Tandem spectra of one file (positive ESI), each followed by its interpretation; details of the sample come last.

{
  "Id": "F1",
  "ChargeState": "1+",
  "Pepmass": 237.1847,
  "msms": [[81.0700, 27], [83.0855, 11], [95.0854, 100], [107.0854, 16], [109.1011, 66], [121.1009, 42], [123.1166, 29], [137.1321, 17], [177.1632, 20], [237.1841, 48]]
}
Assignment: C15H25O2+; most likely C15H24O2 as [M+H]+. No structure assigned. Confidence 0.87. Retention 208 s.
Peak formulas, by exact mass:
m/z 237.1841 C15H25O2+ (precursor)
m/z 177.1632 C13H21+ loss of C2H4O2
m/z 137.1321 C10H17+
m/z 123.1166 C9H15+
m/z 121.1009 C9H13+
m/z 109.1011 C8H13+
m/z 107.0854 C8H11+
m/z 95.0854 C7H11+
m/z 83.0855 C6H11+
m/z 81.0700 C6H9+

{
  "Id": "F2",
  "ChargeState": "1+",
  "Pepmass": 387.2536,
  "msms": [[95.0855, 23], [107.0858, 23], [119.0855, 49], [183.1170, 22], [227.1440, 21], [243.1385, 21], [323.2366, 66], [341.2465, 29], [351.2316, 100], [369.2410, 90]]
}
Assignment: Ion formula C24H35O4+; adduct and structure open. Class: Steroids and steroid derivatives. Confidence 0.92. Retention 229 s.
Peak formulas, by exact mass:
m/z 369.2410 C24H33O3+ loss of H2O
m/z 351.2316 C24H31O2+ loss of 2 H2O
m/z 341.2465 C23H33O2+ loss of CH2O2
m/z 323.2366 C23H31O+ loss of CH2O2 + H2O
m/z 243.1385 C16H19O2+
m/z 183.1170 C14H15+
m/z 119.0855 C9H11+
m/z 107.0858 C8H11+
m/z 95.0855 C7H11+
Chance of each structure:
3,12-Dioxo-5beta-chol-14-en-24-oic Acid, CC(CCC(=O)O)C1CC=C2C3CCC4CC(=O)CCC4(C)C3CC(=O)C21C as [M+H]+: 0.19
7,12-Dioxochol-5-en-24-oic Acid, CC(CCC(=O)O)C1CCC2C3C(=O)C=C4CCCCC4(C)C3CC(=O)C12C as [M+H]+: 0.06
3a-7,12-diketo-cholanic-acid, CC(CCC(=O)O)C1CCC2C3C(=O)CC4CC(O)CCC4(C)C3CC(=O)C12C as [M+H-H2O]+: 0.05
not listed: 0.70

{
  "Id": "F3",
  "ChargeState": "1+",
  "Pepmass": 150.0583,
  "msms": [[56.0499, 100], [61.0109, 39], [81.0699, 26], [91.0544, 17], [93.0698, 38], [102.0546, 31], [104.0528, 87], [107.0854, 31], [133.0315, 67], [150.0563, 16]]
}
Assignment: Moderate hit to Methionine, CSCCC(N)C(=O)O; C5H11NO2S as [M+H]+. The formula is firmer than the structure. (Organic acids and derivatives > Carboxylic acids and derivatives). Retention 213 s.
Peak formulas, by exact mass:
m/z 133.0315 C5H9O2S+ loss of NH3
m/z 104.0528 C4H10NS+ loss of CH2O2
m/z 102.0546 C4H8NO2+ loss of CH4S
m/z 61.0109 C2H5S+ loss of C3H7NO2
m/z 56.0499 C3H6N+ loss of C2H6O2S

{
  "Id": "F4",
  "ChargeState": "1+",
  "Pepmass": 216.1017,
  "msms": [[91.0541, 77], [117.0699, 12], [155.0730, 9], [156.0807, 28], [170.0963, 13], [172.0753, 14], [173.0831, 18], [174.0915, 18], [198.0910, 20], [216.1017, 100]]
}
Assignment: Ion formula C13H14NO2+; adduct and structure open. Confidence 0.99. Retention 210 s.
Peak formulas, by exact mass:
m/z 216.1017 C13H14NO2+ (precursor)
m/z 198.0910 C13H12NO+ loss of H2O
m/z 174.0915 C11H12NO+ loss of C2H2O
m/z 173.0831 C11H11NO+•
m/z 172.0753 C11H10NO+ loss of C2H4O
m/z 170.0963 C12H12N+ loss of CH2O2
m/z 156.0807 C11H10N+ loss of C2H4O2
m/z 155.0730 C11H9N+•
m/z 117.0699 C9H9+ loss of C4H5NO2
m/z 91.0541 C7H7+

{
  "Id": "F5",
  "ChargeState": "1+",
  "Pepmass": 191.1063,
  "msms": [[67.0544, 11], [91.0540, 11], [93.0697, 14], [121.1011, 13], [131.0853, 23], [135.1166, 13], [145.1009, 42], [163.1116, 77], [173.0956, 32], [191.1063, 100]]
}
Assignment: Ion formula C12H15O2+; adduct and structure open. Confidence 1.00. Retention 211 s.
Peak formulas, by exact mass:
m/z 191.1063 C12H15O2+ (precursor)
m/z 173.0956 C12H13O+ loss of H2O
m/z 163.1116 C11H15O+ loss of CO
m/z 145.1009 C11H13+ loss of CH2O2
m/z 135.1166 C10H15+ loss of C2O2
m/z 131.0853 C10H11+ loss of C2H4O2
m/z 121.1011 C9H13+ loss of C3H2O2
m/z 93.0697 C7H9+ loss of C5H6O2
m/z 91.0540 C7H7+
m/z 67.0544 C5H7+

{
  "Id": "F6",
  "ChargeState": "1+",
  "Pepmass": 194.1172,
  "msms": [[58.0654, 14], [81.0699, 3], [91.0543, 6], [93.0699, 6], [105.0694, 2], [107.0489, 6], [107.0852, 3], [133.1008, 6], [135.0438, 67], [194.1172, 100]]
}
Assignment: Ion formula C11H16NO2+; adduct and structure open. Confidence 1.00. Retention 233 s.
Peak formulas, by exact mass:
m/z 194.1172 C11H16NO2+ (precursor)
m/z 135.0438 C8H7O2+ loss of C3H9N
m/z 133.1008 C10H13+ loss of CH3NO2
m/z 107.0852 C8H11+ loss of C3H5NO2
m/z 107.0489 C7H7O+ loss of C4H9NO
m/z 93.0699 C7H9+
m/z 91.0543 C7H7+
m/z 81.0699 C6H9+
m/z 58.0654 C3H8N+
Chance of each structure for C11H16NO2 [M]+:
(4-carboxyphenyl)methyl-trimethylazanium, C[N+](C)(C)Cc1ccc(C(=O)O)cc1: 0.30
not listed: 0.70

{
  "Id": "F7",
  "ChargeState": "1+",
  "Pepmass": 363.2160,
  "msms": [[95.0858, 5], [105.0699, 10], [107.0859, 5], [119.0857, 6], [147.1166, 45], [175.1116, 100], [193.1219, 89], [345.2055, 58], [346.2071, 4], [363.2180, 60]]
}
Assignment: Ion formula C21H31O5+; adduct and structure open. Confidence 1.00. Retention 220 s.
Peak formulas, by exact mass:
m/z 363.2180 C21H31O5+ (precursor)
m/z 345.2055 C21H29O4+ loss of H2O
m/z 193.1219 C12H17O2+
m/z 175.1116 C12H15O+
m/z 147.1166 C11H15+
m/z 119.0857 C9H11+
m/z 107.0859 C8H11+
m/z 105.0699 C8H9+
m/z 95.0858 C7H11+
Chance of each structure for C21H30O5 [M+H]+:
Poststerone, CC(=O)C1CCC2(O)C3=CC(=O)C4CC(O)C(O)CC4(C)C3CCC12C: 0.12
Chaetopenoid D, CCC(C=CC=CC(=O)OC1C=CC2=CC(O)C(O)CC2(C)C1C)CO: 0.11
not listed: 0.77

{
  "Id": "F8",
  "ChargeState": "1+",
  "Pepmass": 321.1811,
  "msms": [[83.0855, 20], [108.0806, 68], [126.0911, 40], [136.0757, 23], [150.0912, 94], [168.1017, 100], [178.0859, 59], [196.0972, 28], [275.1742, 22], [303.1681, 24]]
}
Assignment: C17H25N2O4+; most likely C17H24N2O4 as [M+H]+. No structure assigned. Confidence 0.90. Retention 221 s.
Peak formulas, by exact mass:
m/z 275.1742 C16H23N2O2+ loss of CH2O2
m/z 196.0972 C10H14NO3+
m/z 178.0859 C10H12NO2+
m/z 168.1017 C9H14NO2+
m/z 150.0912 C9H12NO+
m/z 136.0757 C8H10NO+
m/z 126.0911 C7H12NO+
m/z 108.0806 C7H10N+
m/z 83.0855 C6H11+

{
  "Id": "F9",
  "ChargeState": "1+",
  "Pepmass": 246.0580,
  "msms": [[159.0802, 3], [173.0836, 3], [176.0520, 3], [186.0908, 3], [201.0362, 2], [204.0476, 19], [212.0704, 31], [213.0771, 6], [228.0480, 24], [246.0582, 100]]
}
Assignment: C13H12NO2S+; most likely C13H11NO2S as [M+H]+. No structure assigned. Confidence 0.99. Retention 235 s.
Peak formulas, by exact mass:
m/z 246.0582 C13H12NO2S+ (precursor)
m/z 228.0480 C13H10NOS+ loss of H2O
m/z 212.0704 C13H10NO2+ loss of H2S
m/z 204.0476 C11H10NOS+ loss of C2H2O
m/z 201.0362 C12H9OS+ loss of CH3NO
m/z 186.0908 C12H12NO+ loss of COS
m/z 176.0520 C10H10NS+ loss of C3H2O2
m/z 159.0802 C11H11O+ loss of C2HNOS

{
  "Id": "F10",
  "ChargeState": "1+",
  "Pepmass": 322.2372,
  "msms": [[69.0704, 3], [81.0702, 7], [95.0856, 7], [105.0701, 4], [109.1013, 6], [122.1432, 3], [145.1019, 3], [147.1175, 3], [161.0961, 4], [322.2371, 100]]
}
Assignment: Ion formula C19H32NO3+; adduct and structure open. Confidence 1.00. Retention 236 s.
Peak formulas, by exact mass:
m/z 322.2371 C19H32NO3+ (precursor)
m/z 161.0961 C11H13O+
m/z 147.1175 C11H15+
m/z 145.1019 C11H13+
m/z 109.1013 C8H13+
m/z 105.0701 C8H9+
m/z 95.0856 C7H11+
m/z 81.0702 C6H9+
m/z 69.0704 C5H9+

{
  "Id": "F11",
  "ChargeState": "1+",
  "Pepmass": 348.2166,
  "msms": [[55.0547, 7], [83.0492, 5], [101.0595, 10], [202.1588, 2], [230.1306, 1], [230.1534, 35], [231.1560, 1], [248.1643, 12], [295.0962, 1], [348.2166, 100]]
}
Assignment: Best ion formula, uncertain: C20H30NO4+. Confidence 0.89. Retention 211 s.
Peak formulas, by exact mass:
m/z 348.2166 C20H30NO4+ (precursor)
m/z 248.1643 C15H22NO2+
m/z 230.1534 C15H20NO+
m/z 202.1588 C14H20N+
m/z 101.0595 C5H9O2+
m/z 83.0492 C5H7O+
m/z 55.0547 C4H7+

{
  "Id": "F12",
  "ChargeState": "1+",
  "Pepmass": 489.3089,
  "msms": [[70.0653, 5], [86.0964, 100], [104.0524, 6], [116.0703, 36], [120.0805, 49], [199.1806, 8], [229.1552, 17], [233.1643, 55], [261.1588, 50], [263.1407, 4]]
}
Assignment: Ion formula C26H41N4O5+; adduct and structure open. Class: Polypeptides. Confidence 1.00. Retention 212 s.
Peak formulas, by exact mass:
m/z 261.1588 C15H21N2O2+
m/z 233.1643 C14H21N2O+
m/z 229.1552 C11H21N2O3+
m/z 199.1806 C11H23N2O+
m/z 120.0805 C8H10N+
m/z 116.0703 C5H10NO2+
m/z 86.0964 C5H12N+
m/z 70.0653 C4H8N+

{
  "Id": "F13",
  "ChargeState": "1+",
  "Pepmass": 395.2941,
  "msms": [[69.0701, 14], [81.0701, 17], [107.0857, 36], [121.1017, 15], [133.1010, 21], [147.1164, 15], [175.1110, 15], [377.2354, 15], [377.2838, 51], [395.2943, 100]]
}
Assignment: Level 4: C27H39O2+. Retention 240 s.
Peak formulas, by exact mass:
m/z 395.2943 C27H39O2+ (precursor)
m/z 377.2838 C27H37O+ loss of H2O
m/z 175.1110 C12H15O+
m/z 147.1164 C11H15+
m/z 133.1010 C10H13+
m/z 121.1017 C9H13+
m/z 107.0857 C8H11+
m/z 81.0701 C6H9+
m/z 69.0701 C5H9+

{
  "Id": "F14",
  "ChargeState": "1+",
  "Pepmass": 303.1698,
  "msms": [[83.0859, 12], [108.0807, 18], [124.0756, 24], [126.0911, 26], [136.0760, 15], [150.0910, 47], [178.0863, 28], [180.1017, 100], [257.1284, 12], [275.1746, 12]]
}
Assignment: Ion formula C17H23N2O3+; adduct and structure open. Confidence 0.98. Retention 221 s.
Peak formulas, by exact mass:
m/z 275.1746 C16H23N2O2+ loss of CO
m/z 257.1284 C15H17N2O2+ loss of C2H6O
m/z 180.1017 C10H14NO2+
m/z 178.0863 C10H12NO2+
m/z 150.0910 C9H12NO+
m/z 136.0760 C8H10NO+
m/z 126.0911 C7H12NO+
m/z 124.0756 C7H10NO+
m/z 108.0807 C7H10N+
m/z 83.0859 C6H11+

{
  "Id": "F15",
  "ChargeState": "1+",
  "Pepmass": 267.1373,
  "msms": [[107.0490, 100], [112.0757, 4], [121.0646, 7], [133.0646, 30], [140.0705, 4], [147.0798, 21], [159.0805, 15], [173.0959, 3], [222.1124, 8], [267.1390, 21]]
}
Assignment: Ion formula C18H19O2+; adduct and structure open. Confidence 1.00. Retention 222 s.
Peak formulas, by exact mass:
m/z 267.1390 C18H19O2+ (precursor)
m/z 159.0805 C11H11O+
m/z 147.0798 C10H11O+
m/z 133.0646 C9H9O+
m/z 121.0646 C8H9O+
m/z 107.0490 C7H7O+

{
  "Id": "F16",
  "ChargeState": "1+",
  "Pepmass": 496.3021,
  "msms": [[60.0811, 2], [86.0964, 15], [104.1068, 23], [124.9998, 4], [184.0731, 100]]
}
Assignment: Lipid PC 15:0 (C23H46NO8P, [M+H]+); chains and positions are not fixed. Confidence 0.95. Retention 220 s.
Peak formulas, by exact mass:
m/z 184.0731 C5H15NO4P+
m/z 124.9998 C2H6O4P+
m/z 104.1068 C5H14NO+
m/z 86.0964 C5H12N+

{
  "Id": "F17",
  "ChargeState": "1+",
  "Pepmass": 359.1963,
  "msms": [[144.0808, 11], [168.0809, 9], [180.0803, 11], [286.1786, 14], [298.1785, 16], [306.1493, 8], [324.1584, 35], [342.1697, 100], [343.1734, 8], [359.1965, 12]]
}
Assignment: C20H27N2O4+; most likely C20H26N2O4 as [M+H]+. No structure assigned. Confidence 0.88. Retention 213 s.
Peak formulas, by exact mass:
m/z 359.1965 C20H27N2O4+ (precursor)
m/z 342.1697 C20H24NO4+ loss of NH3
m/z 324.1584 C20H22NO3+ loss of H2O + NH3
m/z 306.1493 C20H20NO2+ loss of 2 H2O + NH3
m/z 180.0803 C13H10N+
m/z 168.0809 C12H10N+
m/z 144.0808 C10H10N+
Chance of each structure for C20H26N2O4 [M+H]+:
O=C(O)CCCCCCCC1NC(C(=O)O)Cc2c1[nH]c1ccccc21 (in silico): 0.17
not listed: 0.83

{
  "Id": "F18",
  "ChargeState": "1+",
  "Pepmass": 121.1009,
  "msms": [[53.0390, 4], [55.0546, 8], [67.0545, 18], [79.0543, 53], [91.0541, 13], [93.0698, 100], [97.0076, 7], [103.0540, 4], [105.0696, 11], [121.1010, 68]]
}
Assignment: Ion formula C9H13+; adduct and structure open. Confidence 1.00. Retention 223 s.
Peak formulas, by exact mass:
m/z 121.1010 C9H13+ (precursor)
m/z 105.0696 C8H9+ loss of CH4
m/z 93.0698 C7H9+ loss of C2H4
m/z 91.0541 C7H7+ loss of C2H6
m/z 79.0543 C6H7+ loss of C3H6
m/z 67.0545 C5H7+ loss of C4H6
m/z 55.0546 C4H7+ loss of C5H6
m/z 53.0390 C4H5+ loss of C5H8

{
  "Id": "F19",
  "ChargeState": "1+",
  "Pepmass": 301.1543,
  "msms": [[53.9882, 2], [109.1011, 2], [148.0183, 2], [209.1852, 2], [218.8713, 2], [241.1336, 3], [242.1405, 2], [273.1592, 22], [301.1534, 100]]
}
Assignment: Ion formula C17H21N2O3+; adduct and structure open. Confidence 0.99. Retention 223 s.
Peak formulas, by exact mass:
m/z 301.1534 C17H21N2O3+ (precursor)
m/z 273.1592 C16H21N2O2+ loss of CO
m/z 242.1405 C15H18N2O+•
m/z 241.1336 C15H17N2O+ loss of C2H4O2
m/z 109.1011 C8H13+

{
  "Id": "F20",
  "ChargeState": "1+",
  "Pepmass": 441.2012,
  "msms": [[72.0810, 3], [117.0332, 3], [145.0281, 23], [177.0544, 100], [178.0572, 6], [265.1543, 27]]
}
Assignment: Neutral formula C24H28N2O6 ([M+H]+); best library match Diferuloyl putrescine, SMILES COc1cc(C=CC(=O)NCCCCNC(=O)C=Cc2ccc(O)c(OC)c2)ccc1O. Class: Benzenoids / Phenols. Retention 228 s.
Peak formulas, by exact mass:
m/z 265.1543 C14H21N2O3+
m/z 177.0544 C10H9O3+ feruloyl acylium
m/z 145.0281 C9H5O2+
m/z 117.0332 C8H5O+

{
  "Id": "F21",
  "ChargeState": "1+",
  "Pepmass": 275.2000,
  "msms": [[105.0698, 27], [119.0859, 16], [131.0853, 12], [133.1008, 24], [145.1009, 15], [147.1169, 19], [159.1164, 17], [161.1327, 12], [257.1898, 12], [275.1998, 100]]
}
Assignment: Ion formula C18H27O2+; adduct and structure open. Class: Fatty Acyls. Confidence 1.00. Retention 233 s.
Peak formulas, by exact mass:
m/z 275.1998 C18H27O2+ (precursor)
m/z 257.1898 C18H25O+ loss of H2O
m/z 161.1327 C12H17+
m/z 159.1164 C12H15+
m/z 147.1169 C11H15+
m/z 145.1009 C11H13+
m/z 133.1008 C10H13+
m/z 131.0853 C10H11+
m/z 119.0859 C9H11+
m/z 105.0698 C8H9+

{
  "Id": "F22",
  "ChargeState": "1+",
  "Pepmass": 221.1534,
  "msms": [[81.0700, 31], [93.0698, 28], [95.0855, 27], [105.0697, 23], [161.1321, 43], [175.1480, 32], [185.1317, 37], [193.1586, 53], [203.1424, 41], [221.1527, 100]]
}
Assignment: Ion formula C14H21O2+; adduct and structure open. Confidence 1.00. Retention 229 s.
Peak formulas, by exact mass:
m/z 221.1527 C14H21O2+ (precursor)
m/z 203.1424 C14H19O+ loss of H2O
m/z 193.1586 C13H21O+ loss of CO
m/z 185.1317 C14H17+ loss of 2 H2O
m/z 175.1480 C13H19+ loss of CH2O2
m/z 161.1321 C12H17+ loss of C2H4O2
m/z 105.0697 C8H9+
m/z 95.0855 C7H11+
m/z 93.0698 C7H9+
m/z 81.0700 C6H9+

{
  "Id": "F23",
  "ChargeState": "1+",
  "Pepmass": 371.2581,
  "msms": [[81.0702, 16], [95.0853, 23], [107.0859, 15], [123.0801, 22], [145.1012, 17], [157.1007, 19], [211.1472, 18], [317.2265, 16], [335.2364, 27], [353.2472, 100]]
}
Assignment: Ion formula C24H35O3+; adduct and structure open. Class: Steroids and steroid derivatives. Confidence 1.00. Retention 220 s.
Peak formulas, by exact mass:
m/z 353.2472 C24H33O2+ loss of H2O
m/z 335.2364 C24H31O+ loss of 2 H2O
m/z 317.2265 C24H29+ loss of 3 H2O
m/z 211.1472 C16H19+
m/z 157.1007 C12H13+
m/z 145.1012 C11H13+
m/z 123.0801 C8H11O+
m/z 107.0859 C8H11+
m/z 95.0853 C7H11+
m/z 81.0702 C6H9+

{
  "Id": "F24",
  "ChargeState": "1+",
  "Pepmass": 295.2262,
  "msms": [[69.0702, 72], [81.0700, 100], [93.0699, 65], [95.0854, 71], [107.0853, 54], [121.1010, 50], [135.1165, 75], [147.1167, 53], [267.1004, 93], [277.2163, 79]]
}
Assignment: Ion formula C18H31O3+; adduct and structure open. Confidence 1.00. Retention 211 s.
Peak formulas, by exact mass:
m/z 277.2163 C18H29O2+ loss of H2O
m/z 147.1167 C11H15+
m/z 135.1165 C10H15+
m/z 121.1010 C9H13+
m/z 107.0853 C8H11+
m/z 95.0854 C7H11+
m/z 93.0699 C7H9+
m/z 81.0700 C6H9+
m/z 69.0702 C5H9+

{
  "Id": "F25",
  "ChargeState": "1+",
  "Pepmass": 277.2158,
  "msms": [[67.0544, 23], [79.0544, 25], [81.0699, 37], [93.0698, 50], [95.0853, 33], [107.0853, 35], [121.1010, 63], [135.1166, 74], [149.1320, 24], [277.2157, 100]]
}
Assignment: Ion formula C18H29O2+; adduct and structure open. Class: Fatty Acyls. Confidence 1.00. Retention 209 s.
Peak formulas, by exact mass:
m/z 277.2157 C18H29O2+ (precursor)
m/z 149.1320 C11H17+
m/z 135.1166 C10H15+
m/z 121.1010 C9H13+
m/z 107.0853 C8H11+
m/z 95.0853 C7H11+
m/z 93.0698 C7H9+
m/z 81.0699 C6H9+
m/z 79.0544 C6H7+
m/z 67.0544 C5H7+

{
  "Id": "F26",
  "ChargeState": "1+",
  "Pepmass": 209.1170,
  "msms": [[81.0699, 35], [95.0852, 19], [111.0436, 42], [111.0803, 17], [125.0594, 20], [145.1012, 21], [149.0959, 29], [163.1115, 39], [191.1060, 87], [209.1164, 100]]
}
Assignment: Ion formula C12H17O3+; adduct and structure open. Confidence 1.00. Retention 212 s.
Peak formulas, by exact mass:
m/z 209.1164 C12H17O3+ (precursor)
m/z 191.1060 C12H15O2+ loss of H2O
m/z 163.1115 C11H15O+ loss of CH2O2
m/z 149.0959 C10H13O+ loss of C2H4O2
m/z 145.1012 C11H13+ loss of CH2O2 + H2O
m/z 125.0594 C7H9O2+ loss of C5H8O
m/z 111.0803 C7H11O+ loss of C5H6O2
m/z 111.0436 C6H7O2+ loss of C6H10O
m/z 95.0852 C7H11+
m/z 81.0699 C6H9+

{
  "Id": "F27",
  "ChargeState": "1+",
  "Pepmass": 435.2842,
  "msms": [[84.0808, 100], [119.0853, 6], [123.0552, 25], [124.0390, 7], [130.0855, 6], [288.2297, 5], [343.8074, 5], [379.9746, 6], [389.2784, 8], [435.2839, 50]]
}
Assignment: Ion formula C24H39N2O5+; adduct and structure open. Confidence 0.97. Retention 231 s.
Peak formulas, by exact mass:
m/z 435.2839 C24H39N2O5+ (precursor)
m/z 389.2784 C23H37N2O3+ loss of CH2O2
m/z 130.0855 C6H12NO2+
m/z 124.0390 C6H6NO2+
m/z 123.0552 C6H7N2O+
m/z 119.0853 C9H11+
m/z 84.0808 C5H10N+

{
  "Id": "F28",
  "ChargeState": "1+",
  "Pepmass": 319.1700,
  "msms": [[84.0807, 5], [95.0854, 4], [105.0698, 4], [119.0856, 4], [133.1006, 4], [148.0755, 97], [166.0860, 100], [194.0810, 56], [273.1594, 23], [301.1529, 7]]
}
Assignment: No confident match or formula. Retention 218 s.

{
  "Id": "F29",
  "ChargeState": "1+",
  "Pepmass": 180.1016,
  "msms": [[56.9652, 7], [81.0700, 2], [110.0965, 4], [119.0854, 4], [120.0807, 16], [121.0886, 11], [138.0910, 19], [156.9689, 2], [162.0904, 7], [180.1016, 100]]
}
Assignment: Ion formula C10H14NO2+; adduct and structure open. Confidence 0.99. Retention 214 s.
Peak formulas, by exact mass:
m/z 180.1016 C10H14NO2+ (precursor)
m/z 162.0904 C10H12NO+ loss of H2O
m/z 138.0910 C8H12NO+ loss of C2H2O
m/z 121.0886 C8H11N+•
m/z 120.0807 C8H10N+ loss of C2H4O2
m/z 119.0854 C9H11+ loss of CH3NO2
m/z 110.0965 C7H12N+ loss of C3H2O2
m/z 81.0700 C6H9+ loss of C4H5NO2

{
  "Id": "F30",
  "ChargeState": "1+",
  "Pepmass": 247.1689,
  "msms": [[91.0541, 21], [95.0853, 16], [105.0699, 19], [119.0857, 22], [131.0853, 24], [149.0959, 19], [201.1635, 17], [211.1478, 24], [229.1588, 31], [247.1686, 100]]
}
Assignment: Ion formula C16H23O2+; adduct and structure open. Confidence 1.00. Retention 224 s.
Peak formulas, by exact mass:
m/z 247.1686 C16H23O2+ (precursor)
m/z 229.1588 C16H21O+ loss of H2O
m/z 211.1478 C16H19+ loss of 2 H2O
m/z 201.1635 C15H21+ loss of CH2O2
m/z 149.0959 C10H13O+ loss of C6H10O
m/z 131.0853 C10H11+
m/z 119.0857 C9H11+
m/z 105.0699 C8H9+
m/z 95.0853 C7H11+
m/z 91.0541 C7H7+

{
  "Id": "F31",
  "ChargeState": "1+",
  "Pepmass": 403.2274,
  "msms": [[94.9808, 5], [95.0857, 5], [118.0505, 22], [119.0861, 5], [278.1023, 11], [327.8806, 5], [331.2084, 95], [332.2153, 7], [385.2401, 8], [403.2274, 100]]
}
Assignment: No confident match or formula. Retention 236 s.

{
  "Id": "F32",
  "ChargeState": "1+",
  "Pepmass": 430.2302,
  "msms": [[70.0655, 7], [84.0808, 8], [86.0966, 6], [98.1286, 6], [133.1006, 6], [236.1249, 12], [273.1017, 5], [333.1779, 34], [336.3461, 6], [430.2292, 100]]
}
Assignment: C21H33N3NaO5+; most likely C21H33N3O5 as [M+Na]+. No structure assigned. Confidence 0.91. Retention 212 s.
Peak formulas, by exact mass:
m/z 430.2292 C21H33N3NaO5+ (precursor)
m/z 333.1779 C16H26N2NaO4+ loss of C5H7NO
m/z 236.1249 C11H19NNaO3+
m/z 133.1006 C10H13+
m/z 86.0966 C5H12N+
m/z 84.0808 C5H10N+
m/z 70.0655 C4H8N+

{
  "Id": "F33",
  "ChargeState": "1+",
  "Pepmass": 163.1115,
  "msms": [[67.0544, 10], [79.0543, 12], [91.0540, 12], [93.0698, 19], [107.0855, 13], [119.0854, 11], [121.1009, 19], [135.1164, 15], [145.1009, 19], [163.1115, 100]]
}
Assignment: Ion formula C11H15O+; adduct and structure open. Confidence 1.00. Retention 212 s.
Peak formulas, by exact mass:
m/z 163.1115 C11H15O+ (precursor)
m/z 145.1009 C11H13+ loss of H2O
m/z 135.1164 C10H15+ loss of CO
m/z 121.1009 C9H13+ loss of C2H2O
m/z 119.0854 C9H11+ loss of C2H4O
m/z 107.0855 C8H11+ loss of C3H4O
m/z 93.0698 C7H9+ loss of C4H6O
m/z 91.0540 C7H7+ loss of C4H8O
m/z 79.0543 C6H7+ loss of C5H8O
m/z 67.0544 C5H7+ loss of C6H8O

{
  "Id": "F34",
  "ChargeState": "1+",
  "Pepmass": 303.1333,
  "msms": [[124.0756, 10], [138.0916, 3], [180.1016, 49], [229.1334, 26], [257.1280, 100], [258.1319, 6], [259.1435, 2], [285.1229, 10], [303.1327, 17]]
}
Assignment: C16H19N2O4+; most likely C16H18N2O4 as [M+H]+. No structure assigned. Confidence 0.93. Retention 214 s.
Peak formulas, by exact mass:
m/z 303.1327 C16H19N2O4+ (precursor)
m/z 285.1229 C16H17N2O3+ loss of H2O
m/z 257.1280 C15H17N2O2+ loss of CH2O2
m/z 229.1334 C14H17N2O+ loss of C2H2O3
m/z 180.1016 C10H14NO2+
m/z 124.0756 C7H10NO+
Chance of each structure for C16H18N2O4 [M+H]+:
C=CC1=C(C)C(=CC2=C(C)C(CCC(=O)O)C(=O)N2)NC1=O: 0.17
not listed: 0.83

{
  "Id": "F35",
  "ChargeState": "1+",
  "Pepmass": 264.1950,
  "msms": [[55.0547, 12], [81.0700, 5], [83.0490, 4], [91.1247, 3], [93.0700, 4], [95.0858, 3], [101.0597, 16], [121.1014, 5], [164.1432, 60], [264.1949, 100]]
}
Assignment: Ion formula C16H26NO2+; adduct and structure open. Confidence 0.99. Retention 218 s.
Peak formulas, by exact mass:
m/z 264.1949 C16H26NO2+ (precursor)
m/z 164.1432 C11H18N+
m/z 121.1014 C9H13+
m/z 101.0597 C5H9O2+
m/z 95.0858 C7H11+
m/z 93.0700 C7H9+
m/z 83.0490 C5H7O+
m/z 81.0700 C6H9+
m/z 55.0547 C4H7+

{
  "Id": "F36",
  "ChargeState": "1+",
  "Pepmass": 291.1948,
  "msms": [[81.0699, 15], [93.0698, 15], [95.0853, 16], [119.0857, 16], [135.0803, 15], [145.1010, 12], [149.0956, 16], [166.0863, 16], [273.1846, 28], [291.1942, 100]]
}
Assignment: Ion formula C18H27O3+; adduct and structure open. Confidence 1.00. Retention 213 s.
Peak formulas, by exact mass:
m/z 291.1942 C18H27O3+ (precursor)
m/z 273.1846 C18H25O2+ loss of H2O
m/z 149.0956 C10H13O+
m/z 145.1010 C11H13+
m/z 135.0803 C9H11O+
m/z 119.0857 C9H11+
m/z 95.0853 C7H11+
m/z 93.0698 C7H9+
m/z 81.0699 C6H9+

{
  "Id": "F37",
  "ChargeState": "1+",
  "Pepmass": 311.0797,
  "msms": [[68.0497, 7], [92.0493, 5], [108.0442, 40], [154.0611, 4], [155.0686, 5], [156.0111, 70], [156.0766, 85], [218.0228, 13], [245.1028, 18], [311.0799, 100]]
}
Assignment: [M+H]+ of Sulfadimethoxine (C12H14N4O4S); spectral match. COc1cc(NS(=O)(=O)c2ccc(N)cc2)nc(OC)n1 Could also be Sulfadoxine (COc1ncnc(NS(=O)(=O)c2ccc(N)cc2)c1OC). (Benzene and substituted derivatives). Retention 219 s.
Peak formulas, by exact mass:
m/z 311.0799 C12H15N4O4S+ (precursor)
m/z 245.1028 C12H13N4O2+ loss of H2O2S
m/z 218.0228 C6H8N3O4S+ loss of C6H7N
m/z 156.0766 C6H10N3O2+
m/z 156.0111 C6H6NO2S+
m/z 154.0611 C6H8N3O2+
m/z 108.0442 C6H6NO+
m/z 92.0493 C6H6N+

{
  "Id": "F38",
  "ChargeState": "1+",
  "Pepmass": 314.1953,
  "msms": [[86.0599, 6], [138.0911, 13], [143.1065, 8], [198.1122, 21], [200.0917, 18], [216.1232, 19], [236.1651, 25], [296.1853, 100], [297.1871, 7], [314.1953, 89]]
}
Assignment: C16H28NO5+; most likely C16H27NO5 as [M+H]+. No structure assigned. Confidence 0.79. Retention 224 s.
Peak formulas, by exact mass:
m/z 314.1953 C16H28NO5+ (precursor)
m/z 296.1853 C16H26NO4+ loss of H2O
m/z 236.1651 C14H22NO2+ loss of C2H6O3
m/z 216.1232 C10H18NO4+ loss of C6H10O
m/z 200.0917 C9H14NO4+
m/z 198.1122 C10H16NO3+
m/z 143.1065 C8H15O2+
m/z 138.0911 C8H12NO+
m/z 86.0599 C4H8NO+

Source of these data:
Organism or sample type: Mus musculus
MS platform: Q Exactive
Preparation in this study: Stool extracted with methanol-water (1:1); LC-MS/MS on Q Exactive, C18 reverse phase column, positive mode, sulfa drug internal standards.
Run details: method: C18 reverse phase, positive mode, Q Exactive; sleep: sleep deprivation; latitude and longitude as deposited: 42.06 N, 87.67 W; time: post stress; extract: methanol-water (1:1); treatment: BBS (control); material: stool; strain: C57BL/6N
Dataset: ONR Primary - Stool
